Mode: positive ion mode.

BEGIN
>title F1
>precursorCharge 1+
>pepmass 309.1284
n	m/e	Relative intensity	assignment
1	68.0496	29	C4H6N+
2	69.0338	25	C4H5O+
3	81.0338	36	C5H5O+
4	84.0447	100	C4H6NO+
5	97.0286	45	C5H5O2+
6	130.0505	59	C5H8NO3+
7	239.0819	28
8	273.1090	59	C11H17N2O6+ loss of 2 H2O
9	275.9169	27
10	291.1198	59	C11H19N2O7+ loss of H2O
END
Ion C11H21N2O8+, likely [M+H]+ of C11H20N2O8; structure open. Confidence 0.93. Retention 12.5 min. Collision energy 53.

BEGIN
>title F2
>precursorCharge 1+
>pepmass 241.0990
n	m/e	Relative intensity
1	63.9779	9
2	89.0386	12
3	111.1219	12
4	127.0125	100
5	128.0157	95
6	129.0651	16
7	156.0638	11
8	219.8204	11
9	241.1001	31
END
Unassigned. Retention 12.5 min. Collision energy 53.

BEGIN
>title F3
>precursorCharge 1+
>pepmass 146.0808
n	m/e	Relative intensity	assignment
1	56.0501	65	C3H6N+ loss of C3H6O3
2	60.0448	73	C2H6NO+ loss of C4H6O2
3	62.9293	37
4	64.9277	77
5	67.0544	41	C5H7+ loss of CH5NO3
6	72.0812	100	C4H10N+ loss of C2H2O3
7	81.0339	63	C5H5O+ loss of CH7NO2
8	82.0654	80	C5H8N+ loss of CH2O2 + H2O
9	83.0492	45	C5H7O+ loss of CH5NO2
10	84.0447	98	C4H6NO+ loss of C2H6O2
11	110.0606	42	C6H8NO+ loss of 2 H2O
12	123.9651	52
13	128.0710	41	C6H10NO2+ loss of H2O
14	146.0828	58	C6H12NO3+ precursor
END
The ion is C6H12NO3+. Confidence 0.97. Retention 12.3 min. Collision energy 53.
Structure candidates for C6H11NO3 [M+H]+, most likely first: 6-aminocyclohex-4-ene-1,2,3-triol, NC1C=CC(O)C(O)C1O 9%; 4-amino-6,8-dioxabicyclo[3.2.1]octan-2-ol, NC1CC(O)C2COC1O2 3%; 2-(aminomethyl)-3,4-dihydro-2H-pyran-3,4-diol, NCC1OC=CC(O)C1O 3%; other 85%

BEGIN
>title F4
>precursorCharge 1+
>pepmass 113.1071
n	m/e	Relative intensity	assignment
1	56.0500	6	C3H6N+ loss of C3H7N
2	58.0656	2	C3H8N+ loss of C3H5N
3	70.0653	3	C4H8N+ loss of C2H5N
4	72.0809	1
5	84.0683	1
6	84.0811	5	C5H10N+ loss of CH3N
7	113.1077	100	C6H13N2+ precursor
END
Level 2: 1,4-Diazabicyclo[2.2.2]octane | C6H12N2 | [M+H]+ | C1CN2CCN1CC2. Retention 12.5 min. Collision energy 53.

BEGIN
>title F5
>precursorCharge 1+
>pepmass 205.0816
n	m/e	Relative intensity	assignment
1	56.0499	27	C3H6N+
2	68.0498	6	C4H6N+
3	76.0394	13	C2H6NO2+
4	84.0446	100	C4H6NO+
5	96.0448	5	C5H6NO+
6	130.0503	20	C5H8NO3+ loss of C2H5NO2
7	142.0502	22	C6H8NO3+ loss of CH5NO2
8	188.0562	7	C7H10NO5+ loss of NH3
9	205.0830	6	C7H13N2O5+ precursor
END
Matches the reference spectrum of Glutamylglycine. Formula C7H12N2O5, ion [M+H]+, structure C(=O)(O)C(N)CCC(=O)NCC(=O)O. Retention 12.6 min. Collision energy 53.

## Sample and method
Sample origin: Rattus norvegicus
Mass spectrometer: Thermo Q Exactive Orbitrap
Study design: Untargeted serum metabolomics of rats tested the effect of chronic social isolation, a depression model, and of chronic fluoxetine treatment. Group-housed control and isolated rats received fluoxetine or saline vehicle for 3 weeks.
Time: 3 weeks treatment
Health: control (group housed)
Treatment: fluoxetine
Material: serum
Dose: 15 mg/kg/day
Project: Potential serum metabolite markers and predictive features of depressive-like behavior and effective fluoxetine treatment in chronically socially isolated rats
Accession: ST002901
